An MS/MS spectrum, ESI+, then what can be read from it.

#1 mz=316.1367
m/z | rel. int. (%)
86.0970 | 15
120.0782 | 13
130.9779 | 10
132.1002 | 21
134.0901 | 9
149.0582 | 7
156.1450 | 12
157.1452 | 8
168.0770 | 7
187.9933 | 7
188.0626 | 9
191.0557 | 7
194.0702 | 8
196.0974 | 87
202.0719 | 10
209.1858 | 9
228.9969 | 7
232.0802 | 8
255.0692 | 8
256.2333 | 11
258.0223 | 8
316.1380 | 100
Ion formula C12H23NNaO7+; adduct and structure open. This ion alone may not settle the call. Elutes at 33 s.
Peak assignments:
  86.0970 C5H12N+
  120.0782 C6H11NNa+
  191.0557 C7H11O6+
  196.0974 C10H14NO3+
  316.1380 C12H23NNaO7+ (precursor)

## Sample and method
Source: Homo sapiens
Mass spectrometer: maXis 4G
Preparation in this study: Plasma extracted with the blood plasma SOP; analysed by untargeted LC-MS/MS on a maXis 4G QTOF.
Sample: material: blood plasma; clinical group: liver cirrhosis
Dataset: Nobel twin study blood plasma
